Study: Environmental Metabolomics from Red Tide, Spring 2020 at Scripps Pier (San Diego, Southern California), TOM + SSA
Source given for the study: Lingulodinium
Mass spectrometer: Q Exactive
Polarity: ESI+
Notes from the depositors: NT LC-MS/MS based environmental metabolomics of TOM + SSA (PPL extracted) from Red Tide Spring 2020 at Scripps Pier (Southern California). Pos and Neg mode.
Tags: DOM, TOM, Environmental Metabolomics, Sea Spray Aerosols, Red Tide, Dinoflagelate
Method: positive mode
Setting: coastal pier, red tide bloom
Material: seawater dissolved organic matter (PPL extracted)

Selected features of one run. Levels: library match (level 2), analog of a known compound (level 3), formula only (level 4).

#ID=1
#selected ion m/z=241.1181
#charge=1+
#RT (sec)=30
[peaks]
    95.0860 <3>
    107.0860 <5> "C8H11+"
    121.1017 <3>
    123.0806 <2>
    125.0966 <4>
    136.0633 <4>
    139.0753 <2>
    148.0634 <3>
    149.0710 <21> "C8H9N2O+ loss of C3H8O3"
    151.0866 <27> "C8H11N2O+ loss of C3H6O3"
    159.1167 <3>
    163.0867 <41> "C9H11N2O+ loss of C2H6O3"
    163.1119 <2>
    166.0738 <5>
    176.0579 <4>
    177.1277 <2>
    181.0974 <9> "C9H13N2O2+ loss of C2H4O2"
    205.1227 <3>
    208.0843 <26> "C10H12N2O3+•"
    211.1076 <12> "C10H15N2O3+ loss of CH2O"
    223.1079 <100> "C11H15N2O3+ loss of H2O"
    241.1187 <10> "C11H17N2O4+ (precursor)"
Assignment: C11H17N2O4+; most likely C11H16N2O4 as [M+H]+. No structure assigned. (p = 0.99)

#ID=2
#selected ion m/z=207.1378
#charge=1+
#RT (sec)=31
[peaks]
    95.0859 <19> "C7H11+"
    105.0702 <33> "C8H9+"
    107.0858 <23> "C8H11+"
    109.0649 <16> "C7H9O+ loss of C6H10O"
    119.0857 <37> "C9H11+ loss of C4H8O2"
    121.1012 <21> "C9H13+ loss of C4H6O2"
    123.0804 <33> "C8H11O+ loss of C5H8O"
    123.1167 <20> "C9H15+ loss of C4H4O2"
    125.0964 <45> "C8H13O+ loss of C5H6O"
    133.1016 <19> "C10H13+ loss of C3H6O2"
    143.0857 <16> "C11H11+ loss of C2H8O2"
    147.0805 <25> "C10H11O+ loss of C3H8O"
    147.1168 <41> "C11H15+ loss of C2H4O2"
    149.0961 <34> "C10H13O+ loss of C3H6O"
    151.0763 <15> "C9H11O2+ loss of C4H8"
    161.0298 <16>
    161.0959 <28> "C11H13O+ loss of C2H6O"
    161.1323 <23> "C12H17+ loss of CH2O2"
    171.1165 <19> "C13H15+ loss of 2 H2O"
    184.0454 <18>
    189.1272 <65> "C13H17O+ loss of H2O"
    207.1375 <100> "C13H19O2+ (precursor)"
Assignment: C13H19O2+; most likely C13H18O2 as [M+H]+. No structure assigned. (p = 0.74)

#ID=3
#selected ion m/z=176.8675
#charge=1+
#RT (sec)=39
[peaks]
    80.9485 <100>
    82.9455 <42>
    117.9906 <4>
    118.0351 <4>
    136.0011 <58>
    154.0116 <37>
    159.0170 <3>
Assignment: Not annotated.

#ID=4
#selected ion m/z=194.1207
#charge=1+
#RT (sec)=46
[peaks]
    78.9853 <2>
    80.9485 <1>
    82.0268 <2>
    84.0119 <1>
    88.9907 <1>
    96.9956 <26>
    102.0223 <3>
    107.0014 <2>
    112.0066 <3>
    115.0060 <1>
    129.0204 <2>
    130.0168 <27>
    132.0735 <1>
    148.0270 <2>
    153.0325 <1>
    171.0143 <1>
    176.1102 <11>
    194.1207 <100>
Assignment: No annotation.

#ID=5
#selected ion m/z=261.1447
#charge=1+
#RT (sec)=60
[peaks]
    84.0450 <4> "C4H6NO+"
    84.0814 <10> "C5H10N+"
    86.0970 <100> "C5H12N+"
    100.1125 <2>
    102.0553 <2> "C4H8NO2+"
    120.0810 <11>
    129.1023 <5> "C6H13N2O+"
    130.0500 <6> "C5H8NO3+"
    148.0604 <27> "C5H10NO4+"
Assignment: Level 2: Leu-Glu | C11H20N2O5 | [M+H]+ | NC(CC(C)C)C(=O)NC(CCC(=O)O)C(=O)O Could also be Isoleucylglutamate (CCC(C)C(N)C(=O)NC(CCC(=O)O)C(=O)O). Belongs to Carboxylic acids and derivatives.

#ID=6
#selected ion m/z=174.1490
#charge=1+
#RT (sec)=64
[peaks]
    84.0813 <3>
    115.0756 <100> "C6H11O2+ loss of C3H9N"
    128.0193 <3>
    174.1488 <75> "C9H20NO2+ (precursor)"
Assignment: Ion formula C9H20NO2+; adduct and structure open. (p = 1.00).
Ranked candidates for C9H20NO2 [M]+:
[(2R)-2-hydroxy-4-oxohexyl]-trimethylazanium, CCC(=O)CC(O)C[N+](C)(C)C: 17%
Butyrylcholine, CCCC(=O)OCC[N+](C)(C)C: 5%
none of these: 78%

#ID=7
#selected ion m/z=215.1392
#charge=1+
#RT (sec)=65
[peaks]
    84.0813 <10> "C5H10N+"
    86.0970 <14> "C5H12N+"
    116.0709 <100> "C5H10NO2+ loss of C5H9NO"
    129.1024 <11> "C6H13N2O+ loss of C4H6O2"
    215.1391 <11> "C10H19N2O3+ (precursor)"
Assignment: C10H19N2O3+; most likely C10H18N2O3 as [M+H]+. No structure assigned. Likely class: Carboxylic acids and derivatives. (p = 0.94)

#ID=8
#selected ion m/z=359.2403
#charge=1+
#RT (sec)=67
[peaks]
    84.0450 <17> "C4H6NO+"
    84.0814 <30> "C5H10N+"
    86.0970 <58> "C5H12N+"
    112.0872 <14> "C5H10N3+"
    129.1024 <25> "C6H13N2O+"
    130.0500 <37> "C5H8NO3+"
    141.1022 <10> "C7H13N2O+"
    147.0764 <57> "C5H11N2O3+"
    157.1084 <10> "C6H13N4O+"
    168.1131 <7> "C8H14N3O+"
    169.0971 <6> "C8H13N2O2+"
    183.1243 <20> "C8H15N4O+"
    185.1648 <25> "C10H21N2O+"
    211.1193 <6> "C9H15N4O2+"
    213.1597 <7> "C11H21N2O2+"
    227.1390 <10> "C11H19N2O3+"
    228.1462 <6> "C9H18N5O2+"
    229.1300 <13> "C9H17N4O3+"
    246.1571 <31> "C9H20N5O3+"
    271.1285 <8> "C10H17N5O4+•"
    342.2136 <13> "C15H28N5O4+ loss of NH3"
    359.2390 <100> "C15H31N6O4+ (precursor)"
Assignment: C15H31N6O4+; most likely C15H30N6O4 as [M+H]+. No structure assigned. (p = 0.91)

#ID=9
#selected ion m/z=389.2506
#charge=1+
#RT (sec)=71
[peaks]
    84.0450 <7> "C4H6NO+"
    84.0813 <16> "C5H10N+"
    86.0970 <36> "C5H12N+"
    112.0872 <12> "C5H10N3+"
    115.0869 <5> "C5H11N2O+"
    129.1024 <19> "C6H13N2O+"
    130.0502 <5> "C5H8NO3+"
    140.0818 <7> "C6H10N3O+"
    157.1084 <9> "C6H13N4O+"
    171.1128 <7> "C8H15N2O2+"
    175.1191 <5> "C6H15N4O2+"
    185.1650 <9> "C10H21N2O+"
    213.1349 <12> "C9H17N4O2+"
    213.1597 <5> "C11H21N2O2+"
    215.1392 <4> "C10H19N2O3+"
    241.1294 <5> "C10H17N4O3+"
    258.1571 <5> "C10H20N5O3+"
    259.1400 <11> "C10H19N4O4+"
    276.1666 <28> "C10H22N5O4+"
    371.2384 <5>
    372.2245 <9> "C16H30N5O5+ loss of NH3"
    389.2509 <100> "C16H33N6O5+ (precursor)"
Assignment: Best ion formula, uncertain: C16H33N6O5+. (p = 0.65).
Ranked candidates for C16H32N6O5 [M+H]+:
Ile-Arg-Thr, CCC(C)C(N)C(=O)NC(CCCN=C(N)N)C(=O)NC(C(=O)O)C(C)O: 14%
Ile-Thr-Arg, CCC(C)C(N)C(=O)NC(C(=O)NC(CCCN=C(N)N)C(=O)O)C(C)O: 10%
Thr-Arg-Ile, CCC(C)C(NC(=O)C(CCCN=C(N)N)NC(=O)C(N)C(C)O)C(=O)O: 7%
Leu-Arg-Thr, CC(C)CC(N)C(=O)NC(CCCN=C(N)N)C(=O)NC(C(=O)O)C(C)O: 5%
leucylthreonylarginine, CC(C)CC(N)C(=O)NC(C(=O)NC(CCCN=C(N)N)C(=O)O)C(C)O: 5%
none of these: 59%

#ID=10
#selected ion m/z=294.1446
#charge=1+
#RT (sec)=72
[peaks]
    84.0450 <13> "C4H6NO+"
    84.0814 <45> "C5H10N+"
    86.0970 <40> "C5H12N+"
    101.0714 <4> "C4H9N2O+"
    102.0553 <3>
    103.0545 <2>
    110.0715 <4>
    112.0871 <2>
    116.0709 <3>
    120.0810 <100> "C8H10N+"
    129.1024 <31> "C6H13N2O+"
    130.0500 <38> "C5H8NO3+"
    130.0864 <8> "C6H12NO2+"
    131.0494 <2> "C9H7O+"
    147.0764 <55> "C5H11N2O3+"
    147.1128 <9> "C6H15N2O2+"
    165.1023 <5> "C9H13N2O+"
    175.1190 <4>
    190.9889 <2>
    191.1177 <4> "C11H15N2O+"
    277.1175 <7>
    294.1410 <12>
Assignment: Formula C14H19N3O4, ion [M+H]+. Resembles Phe-Gln (NC(=O)CCC(NC(=O)C(N)Cc1ccccc1)C(=O)O) but not peak for peak; possibly an isomer. Belongs to Organic acids and derivatives > Carboxylic acids and derivatives.

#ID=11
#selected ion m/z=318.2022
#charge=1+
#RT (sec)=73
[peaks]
    84.0450 <5> "C4H6NO+"
    84.0814 <14> "C5H10N+"
    86.0970 <100> "C5H12N+"
    104.0533 <4>
    110.0717 <4>
    116.0709 <4>
    120.0809 <5> "C8H10N+"
    129.1024 <9> "C6H13N2O+"
    136.0758 <3>
    141.1023 <3>
    148.0604 <4>
    157.1336 <5> "C8H17N2O+"
    171.1492 <9> "C9H19N2O+"
    185.1649 <63> "C10H21N2O+"
    187.1077 <13> "C8H15N2O3+"
    199.1444 <4>
    201.1233 <5> "C9H17N2O3+"
    205.0824 <3>
    205.1186 <4> "C8H17N2O4+"
    213.1597 <22> "C11H21N2O2+"
    219.1337 <3>
    247.1110 <3>
Assignment: C14H28N3O5+; most likely C14H27N3O5 as [M+H]+. No structure assigned. (p = 0.97)

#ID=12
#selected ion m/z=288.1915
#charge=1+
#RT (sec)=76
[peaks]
    84.0450 <8> "C4H6NO+"
    84.0814 <33> "C5H10N+"
    86.0970 <100> "C5H12N+"
    116.0709 <6> "C5H10NO2+"
    129.1024 <21> "C6H13N2O+"
    136.0758 <8> "C8H10NO+"
    150.0550 <6> "C8H8NO2+"
    156.1130 <6> "C7H14N3O+"
    158.0923 <6> "C6H12N3O2+"
    171.1492 <73> "C9H19N2O+"
    175.1072 <6> "C7H15N2O3+"
    175.1191 <29>
    182.0812 <10>
    185.1649 <41> "C10H21N2O+"
    189.1236 <12> "C8H17N2O3+ loss of C5H9NO"
    199.1441 <31> "C10H19N2O2+ loss of C3H7NO2"
    210.0762 <8>
    213.1597 <13> "C11H21N2O2+ loss of C2H5NO2"
    228.0865 <8>
    244.0894 <6>
    271.1760 <6>
    273.1287 <7>
Assignment: C13H26N3O4+; most likely C13H25N3O4 as [M+H]+. No structure assigned. Likely class: Polypeptides. (p = 0.96)

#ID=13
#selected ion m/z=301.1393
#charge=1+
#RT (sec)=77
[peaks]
    84.0813 <2> "C5H10N+"
    86.0969 <3> "C5H12N+"
    96.0448 <1>
    129.1022 <2>
    152.0705 <1>
    154.0497 <2> "C7H8NO3+"
    165.0658 <2>
    193.0971 <3> "C10H13N2O2+"
    194.1049 <1>
    207.1126 <1>
    211.1073 <1>
    213.0868 <42> "C9H13N2O4+ loss of C4H8O2"
    237.0869 <2> "C11H13N2O4+ loss of C2H8O2"
    238.0944 <1>
    242.1259 <19> "C11H18N2O4+•"
    253.1181 <2> "C12H17N2O4+ loss of CH4O2"
    257.0767 <7> "C10H13N2O6+ loss of C3H8"
    265.1180 <1>
    286.1157 <7> "C12H18N2O6+•"
    301.1392 <100> "C13H21N2O6+ (precursor)"
Assignment: C13H21N2O6+; most likely C13H20N2O6 as [M+H]+. No structure assigned. Likely class: Carboxylic acids and derivatives. (p = 0.97).
Ranked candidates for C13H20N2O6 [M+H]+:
COC1=C(NC=CCO)CC(O)(CO)CC1=NCC(=O)O (in silico): 8%
CC=CNC1=C(OC)C(=NCC(=O)O)C(O)C(O)(CO)C1 (in silico): 3%
none of these: 89%

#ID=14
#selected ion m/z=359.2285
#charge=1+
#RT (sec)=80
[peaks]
    84.0450 <27> "C4H6NO+"
    84.0814 <43> "C5H10N+"
    86.0970 <97> "C5H12N+"
    101.0714 <6> "C4H9N2O+"
    102.0553 <6> "C4H8NO2+"
    129.1024 <31> "C6H13N2O+"
    130.0500 <63> "C5H8NO3+"
    133.0607 <5> "C4H9N2O3+"
    147.0764 <100> "C5H11N2O3+"
    147.1126 <5> "C6H15N2O2+"
    171.1491 <14> "C9H19N2O+"
    185.1649 <50> "C10H21N2O+"
    186.1002 <6>
    199.1440 <7> "C10H19N2O2+"
    199.1804 <9> "C11H23N2O+"
    213.1597 <14> "C11H21N2O2+"
    224.9888 <5>
    227.1389 <23> "C11H19N2O3+"
    246.1449 <7> "C10H20N3O4+"
    271.1287 <20> "C12H19N2O5+ loss of C4H12N2"
    300.1679 <12> "C14H24N2O5+•"
    344.1579 <6>
Assignment: C16H31N4O5+; most likely C16H30N4O5 as [M+H]+. No structure assigned. Likely class: Polypeptides. (p = 0.98)

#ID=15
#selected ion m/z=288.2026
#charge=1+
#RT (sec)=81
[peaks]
    84.0450 <6> "C4H6NO+"
    84.0814 <25> "C5H10N+"
    86.0970 <100> "C5H12N+"
    112.0873 <5> "C5H10N3+"
    116.0710 <7> "C5H10NO2+"
    129.1024 <18> "C6H13N2O+"
    136.0759 <6> "C8H10NO+"
    150.0550 <6> "C8H8NO2+"
    156.1133 <9> "C7H14N3O+"
    158.0924 <8> "C6H12N3O2+"
    171.1493 <12> "C9H19N2O+"
    175.1073 <6> "C7H15N2O3+"
    175.1196 <42> "C6H15N4O2+"
    182.0811 <9>
    185.1649 <45> "C10H21N2O+"
    199.1442 <4> "C10H19N2O2+ loss of C2H7N3O"
    210.0761 <7>
    213.1597 <14> "C11H21N2O2+ loss of CH5N3O"
    228.0867 <7>
    271.1762 <8> "C12H23N4O3+ loss of NH3"
    273.1287 <5>
    288.2035 <68> "C12H26N5O3+ (precursor)"
Assignment: Ion formula C12H26N5O3+; adduct and structure open. Likely class: Carboxylic acids and derivatives. (p = 1.00)

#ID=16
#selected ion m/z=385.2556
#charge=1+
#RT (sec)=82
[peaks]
    84.0814 <17> "C5H10N+"
    86.0970 <25> "C5H12N+"
    110.0718 <8> "C5H8N3+"
    112.0872 <13> "C5H10N3+"
    115.0867 <6> "C5H11N2O+"
    116.0710 <16> "C5H10NO2+"
    129.1024 <11> "C6H13N2O+"
    152.0567 <71> "C5H6N5O+"
    153.0612 <32>
    157.1085 <13> "C6H13N4O+"
    175.1190 <8> "C6H15N4O2+"
    183.1490 <7> "C10H19N2O+"
    187.1077 <8> "C8H15N2O3+"
    225.1710 <11> "C11H21N4O+"
    229.1544 <13> "C11H21N2O3+"
    253.1658 <28> "C12H21N4O2+"
    254.1610 <8> "C11H20N5O2+"
    270.1923 <10> "C12H24N5O2+"
    272.1724 <7> "C11H22N5O3+"
    288.2028 <27> "C12H26N5O3+ loss of C5H7NO"
    368.2295 <6> "C17H30N5O4+ loss of NH3"
    385.2558 <100> "C17H33N6O4+ (precursor)"
Assignment: C17H33N6O4+; most likely C17H32N6O4 as [M+H]+. No structure assigned. (p = 0.99)

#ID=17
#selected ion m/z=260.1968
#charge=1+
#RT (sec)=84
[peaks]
    83.0610 <19> "C4H7N2+"
    84.0450 <22> "C4H6NO+"
    84.0814 <49> "C5H10N+"
    86.0970 <100> "C5H12N+"
    110.0716 <5> "C5H8N3+"
    120.0809 <6> "C8H10N+"
    129.0659 <6> "C5H9N2O2+"
    129.1024 <51> "C6H13N2O+"
    130.0863 <28> "C6H12NO2+"
    132.1020 <18> "C6H14NO2+"
    136.0758 <6> "C8H10NO+"
    143.1179 <8> "C7H15N2O+"
    147.0763 <4> "C5H11N2O3+"
    147.1128 <40> "C6H15N2O2+"
    157.1335 <15> "C8H17N2O+"
    171.1127 <5> "C8H15N2O2+ loss of C4H11NO"
    196.1445 <9> "C10H18N3O+ loss of C2H8O2"
    197.1284 <28> "C10H17N2O2+ loss of C2H9NO"
    242.1499 <52>
    242.1853 <4>
    243.1339 <20>
    260.1968 <20> "C12H26N3O3+ (precursor)"
Assignment: C12H26N3O3+; most likely C12H25N3O3 as [M+H]+. No structure assigned. Likely class: Carboxylic acids and derivatives. (p = 0.98).
Ranked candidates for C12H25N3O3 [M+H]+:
leucyllysine, CC(C)CC(N)C(=O)NC(CCCCN)C(=O)O: 13%
isoleucyl-lysine, CCC(C)C(N)C(=O)NC(CCCCN)C(=O)O: 4%
none of these: 83%

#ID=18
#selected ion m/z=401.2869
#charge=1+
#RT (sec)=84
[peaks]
    84.0450 <7> "C4H6NO+"
    84.0814 <21> "C5H10N+"
    86.0970 <62> "C5H12N+"
    112.0873 <5> "C5H10N3+"
    115.0869 <5> "C5H11N2O+"
    116.0709 <13> "C5H10NO2+"
    129.1024 <21> "C6H13N2O+"
    130.0976 <4> "C5H12N3O+"
    156.1131 <9> "C7H14N3O+"
    158.0924 <12> "C6H12N3O2+"
    174.0762 <4>
    175.1190 <63> "C6H15N4O2+"
    182.1287 <4>
    183.1128 <4>
    187.1078 <8> "C8H15N2O3+"
    199.1805 <21> "C11H23N2O+"
    200.1389 <4>
    227.1751 <6> "C12H23N2O2+"
    271.1762 <10> "C12H23N4O3+"
    302.1711 <6>
    366.2506 <4> "C18H32N5O3+ loss of H2O + NH3"
    401.2871 <100> "C18H37N6O4+ (precursor)"
Assignment: C18H36N6O4, [M+H]+: leucylisoleucylarginine or an isomer (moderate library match). CCC(C)C(NC(=O)C(N)CC(C)C)C(=O)NC(CCCN=C(N)N)C(=O)O The isomer leucylleucylarginine (CC(C)CC(N)C(=O)NC(CC(C)C)C(=O)NC(CCCN=C(N)N)C(=O)O) fits about as well. Class: Polypeptides.

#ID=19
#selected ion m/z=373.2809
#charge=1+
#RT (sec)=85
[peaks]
    84.0450 <10> "C4H6NO+"
    84.0814 <58> "C5H10N+"
    86.0970 <100> "C5H12N+"
    102.0553 <4> "C4H8NO2+"
    110.0717 <3> "C5H8N3+"
    116.0709 <5> "C5H10NO2+"
    129.1024 <47> "C6H13N2O+"
    130.0499 <6> "C5H8NO3+"
    130.0864 <39> "C6H12NO2+"
    143.1180 <6>
    147.0763 <7>
    147.1128 <62> "C6H15N2O2+"
    157.0973 <5>
    171.1128 <4>
    185.0915 <3>
    187.1079 <5>
    199.1805 <36> "C11H23N2O+"
    227.1753 <8> "C12H23N2O2+"
    242.1863 <4> "C12H24N3O2+"
    260.1968 <17> "C12H26N3O3+"
    274.1873 <4>
    373.2818 <42> "C18H37N4O4+ (precursor)"
Assignment: Putatively isoleucylisoleucyllysine (C18H36N4O4, [M+H]+): C(=O)(NC(CCCCN)C(=O)O)C(NC(=O)C(N)C(C)CC)C(C)CC Regioisomers cannot be ruled out by MS2. Class: Polypeptides.

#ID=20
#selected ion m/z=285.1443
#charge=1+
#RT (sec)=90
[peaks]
    84.0813 <1>
    86.0969 <2>
    110.0715 <1>
    129.1023 <1>
    138.0549 <1> "C7H8NO2+"
    179.0811 <1> "C9H11N2O2+"
    195.1127 <2> "C10H15N2O2+ loss of C3H6O3"
    197.0919 <32> "C9H13N2O3+ loss of C4H8O2"
    211.1073 <1>
    224.1155 <1>
    226.1310 <15> "C11H18N2O3+•"
    239.1023 <2> "C11H15N2O4+ loss of C2H6O"
    241.0816 <20> "C10H13N2O5+ loss of C3H8"
    245.1130 <3>
    267.1342 <1> "C13H19N2O4+ loss of H2O"
    270.1207 <17> "C12H18N2O5+•"
    285.1441 <100> "C13H21N2O5+ (precursor)"
Assignment: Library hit: Palythene; C13H20N2O5; [M+H]+; CC=CNC1=C(OC)C(=NCC(=O)O)CC(O)(CO)C1. Could also be CCC=NC1=C(OC)C(=NCC(=O)O)CC(O)(CO)C1. Class: Organic acids and derivatives > Carboxylic acids and derivatives.
